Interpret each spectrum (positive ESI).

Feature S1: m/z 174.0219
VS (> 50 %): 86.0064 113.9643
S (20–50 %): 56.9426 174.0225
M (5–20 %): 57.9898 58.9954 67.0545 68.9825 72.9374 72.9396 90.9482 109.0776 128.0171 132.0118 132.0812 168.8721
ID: Composition C6H8NO3S+; not identified further. Estimated probability 1.00. RT 5.7 min. Collision energy 35.
Structure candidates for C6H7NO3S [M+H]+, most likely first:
  0.16 CC(=O)C1=NC(C(=O)O)CS1 (in silico)
  0.10 7-oxo-4-thia-1-azabicyclo[3.2.0]heptane-2-carboxylic acid, O=C(O)C1CSC2CC(=O)N21
  0.04 7-oxo-3-thia-1-azabicyclo[3.2.0]heptane-2-carboxylic acid, O=C(O)C1SCC2CC(=O)N21
  0.70 something else

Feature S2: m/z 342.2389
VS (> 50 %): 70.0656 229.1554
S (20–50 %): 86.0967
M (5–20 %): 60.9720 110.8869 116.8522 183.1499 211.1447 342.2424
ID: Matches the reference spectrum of diprotin A. Formula C17H31N3O4, ion [M+H]+, structure CCC(C)C(N)C(=O)N1CCCC1C(=O)NC(C(=O)O)C(C)CC. Regioisomers cannot be ruled out by MS2. RT 7.7 min. Collision energy 35.

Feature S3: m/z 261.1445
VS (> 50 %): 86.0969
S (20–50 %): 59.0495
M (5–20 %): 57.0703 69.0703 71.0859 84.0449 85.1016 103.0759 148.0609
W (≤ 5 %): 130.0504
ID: Likely formula C11H20N2O5 ([M+H]+, ion C11H21N2O5+). Estimated probability 0.89. RT 4.8 min. Collision energy 35.
Structure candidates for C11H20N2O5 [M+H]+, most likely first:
  0.15 Isoleucylglutamate, CCC(C)C(N)C(=O)NC(CCC(=O)O)C(=O)O
  0.14 Leu-Glu, CC(C)CC(N)C(=O)NC(CCC(=O)O)C(=O)O
  0.71 something else

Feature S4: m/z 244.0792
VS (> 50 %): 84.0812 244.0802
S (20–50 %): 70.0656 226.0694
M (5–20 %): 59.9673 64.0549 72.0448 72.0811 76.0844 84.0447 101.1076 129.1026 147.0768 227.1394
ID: Likely formula C8H15NO6 ([M+Na]+, ion C8H15NNaO6+). Estimated probability 0.92. RT 0.8 min. Collision energy 35.

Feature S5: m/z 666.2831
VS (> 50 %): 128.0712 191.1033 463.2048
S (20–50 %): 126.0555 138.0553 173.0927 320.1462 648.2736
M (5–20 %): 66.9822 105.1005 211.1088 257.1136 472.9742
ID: Likely formula C26H43N5O15 ([M+H]+, ion C26H44N5O15+). Estimated probability 0.99. RT 4.0 min. Collision energy 35.
Structure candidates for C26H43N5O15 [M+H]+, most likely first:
  0.43 CC(=O)NC1C(O)OC(CO)C(O)C1OC(C)C(=O)NC(C)C(=O)NC(CCC(=O)NC(CCCC(N)C(=O)O)C(=O)O)C(=O)O
  0.14 CC(=O)NC(C=O)C(OC(C)C(=O)NC(C)C(=O)NC(CCC(=O)NC(CCCC(N)C(=O)O)C(=O)O)C(=O)O)C(O)C(O)CO
  0.04 CC(=O)NC1C(O)OC(CO)C(OC(C)C(=O)NC(C)C(=O)NC(CCC(=O)NC(CCCC(N)C(=O)O)C(=O)O)C(=O)O)C1O
  0.39 something else

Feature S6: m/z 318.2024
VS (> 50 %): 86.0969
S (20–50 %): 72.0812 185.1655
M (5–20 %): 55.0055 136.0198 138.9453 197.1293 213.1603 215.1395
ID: Likely formula C14H27N3O5 ([M+H]+, ion C14H28N3O5+). Likely class: Polypeptides. Estimated probability 0.97. RT 4.7 min. Collision energy 35.
Structure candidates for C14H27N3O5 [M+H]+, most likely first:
  0.13 Val-Ile-Ser, CCC(C)C(NC(=O)C(N)C(C)C)C(=O)NC(CO)C(=O)O
  0.06 Val-Leu-Ser, CC(C)CC(NC(=O)C(N)C(C)C)C(=O)NC(CO)C(=O)O
  0.06 Ile-Val-Ser, CCC(C)C(N)C(=O)NC(C(=O)NC(CO)C(=O)O)C(C)C
  0.03 Leu-Val-Ser, CC(C)CC(N)C(=O)NC(C(=O)NC(CO)C(=O)O)C(C)C
  0.72 something else

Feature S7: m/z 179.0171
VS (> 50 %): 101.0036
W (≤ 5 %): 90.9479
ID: Composition C4H12NaO2S2+; not identified further. Another ion of the same compound would help confirm this. Estimated probability 0.96. RT 1.1 min. Collision energy 35.

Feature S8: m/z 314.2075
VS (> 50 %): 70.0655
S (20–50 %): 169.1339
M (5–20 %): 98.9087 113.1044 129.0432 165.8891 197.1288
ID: Likely formula C15H27N3O4 ([M+H]+, ion C15H28N3O4+). Estimated probability 0.96. RT 5.9 min. Collision energy 35.
Structure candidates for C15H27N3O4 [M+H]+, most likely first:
  0.48 Pro-Val-Val, CC(C)C(NC(=O)C(NC(=O)C1CCCN1)C(C)C)C(=O)O
  0.52 something else

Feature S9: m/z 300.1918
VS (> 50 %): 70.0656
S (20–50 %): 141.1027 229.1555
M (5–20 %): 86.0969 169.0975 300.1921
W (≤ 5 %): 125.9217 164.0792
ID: Likely formula C14H25N3O4 ([M+H]+, ion C14H26N3O4+). Estimated probability 0.99. RT 5.9 min. Collision energy 35.
Structure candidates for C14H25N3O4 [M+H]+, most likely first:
  0.48 Ala-Pro-Ile, CCC(C)C(NC(=O)C1CCCN1C(=O)C(C)N)C(=O)O
  0.12 Ala-Pro-Leu, CC(C)CC(NC(=O)C1CCCN1C(=O)C(C)N)C(=O)O
  0.40 something else

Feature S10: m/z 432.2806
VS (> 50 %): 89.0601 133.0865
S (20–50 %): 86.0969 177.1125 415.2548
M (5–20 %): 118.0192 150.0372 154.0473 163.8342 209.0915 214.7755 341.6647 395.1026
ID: Composition C18H42NO10+; not identified further. Estimated probability 1.00. RT 7.3 min. Collision energy 35.

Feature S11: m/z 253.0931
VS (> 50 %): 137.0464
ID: Composition C10H13N4O4+; not identified further. Estimated probability 0.99. RT 4.1 min. Collision energy 35.

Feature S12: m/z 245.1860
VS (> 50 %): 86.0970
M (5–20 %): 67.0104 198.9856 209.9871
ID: Composition C12H25N2O3+; not identified further. Estimated probability 1.00. RT 7.1 min. Collision energy 35.
Structure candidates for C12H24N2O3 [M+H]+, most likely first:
  0.30 Leucylleucine, CC(C)CC(N)C(=O)NC(CC(C)C)C(=O)O
  0.06 H-Leu-Ile-OH, CCC(C)C(NC(=O)C(N)CC(C)C)C(=O)O
  0.05 H-Ile-Leu-OH, CCC(C)C(N)C(=O)NC(CC(C)C)C(=O)O
  0.03 CCN(CC)CCC(=O)NC(C(=O)O)C(C)C (in silico)
  0.56 something else

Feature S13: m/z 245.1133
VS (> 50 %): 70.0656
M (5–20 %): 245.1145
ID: Likely formula C10H16N2O5 ([M+H]+, ion C10H17N2O5+). Estimated probability 0.97. RT 1.8 min. Collision energy 35.
Structure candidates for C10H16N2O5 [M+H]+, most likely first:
  0.17 Prolylglutamic acid, O=C(O)CCC(NC(=O)C1CCCN1)C(=O)O
  0.83 something else

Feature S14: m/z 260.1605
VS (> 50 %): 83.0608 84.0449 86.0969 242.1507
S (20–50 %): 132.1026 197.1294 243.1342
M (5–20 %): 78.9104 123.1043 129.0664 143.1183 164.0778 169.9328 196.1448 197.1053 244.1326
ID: Level 3: related to the [M+H]+ ion of gamma-Glutamylleucine, CC(C)CC(NC(=O)CCC(N)C(=O)O)C(=O)O, with +HN -O (-0.9840 Da). Ion C11H22N3O4+, neutral C11H21N3O4. The scaffold is a hypothesis. RT 4.9 min. Collision energy 35.

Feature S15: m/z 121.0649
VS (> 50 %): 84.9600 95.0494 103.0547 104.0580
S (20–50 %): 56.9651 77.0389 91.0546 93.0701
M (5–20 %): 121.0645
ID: Composition C8H9O+; not identified further. Possibly formed in the source. Estimated probability 1.00. RT 4.5 min. Collision energy 35.

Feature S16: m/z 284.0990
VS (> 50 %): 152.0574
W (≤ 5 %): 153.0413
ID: C10H13N5O5, seen as [M+H]+. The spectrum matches Guanosine, Nc1nc(=O)c2ncn(C3OC(CO)C(O)C3O)c2[nH]1 (MSI level 2). RT 3.4 min. Collision energy 35.

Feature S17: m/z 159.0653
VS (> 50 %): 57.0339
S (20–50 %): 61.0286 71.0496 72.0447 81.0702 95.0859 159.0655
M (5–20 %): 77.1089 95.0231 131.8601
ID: Composition C7H11O4+; not identified further. Possibly formed in the source. Estimated probability 1.00. RT 7.6 min. Collision energy 35.

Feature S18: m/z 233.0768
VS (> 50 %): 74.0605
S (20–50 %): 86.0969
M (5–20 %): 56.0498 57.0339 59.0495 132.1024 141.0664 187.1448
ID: Composition C8H13N2O6+; not identified further. Estimated probability 0.97. RT 5.0 min. Collision energy 35.
Structure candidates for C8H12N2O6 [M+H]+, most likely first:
  0.17 CC(NC(=O)C(=O)NC(C)C(=O)O)C(=O)O
  0.83 something else

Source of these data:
Source: Vibrio cholerae
Mass spectrometer: Thermo Fusion Orbitrap
Sample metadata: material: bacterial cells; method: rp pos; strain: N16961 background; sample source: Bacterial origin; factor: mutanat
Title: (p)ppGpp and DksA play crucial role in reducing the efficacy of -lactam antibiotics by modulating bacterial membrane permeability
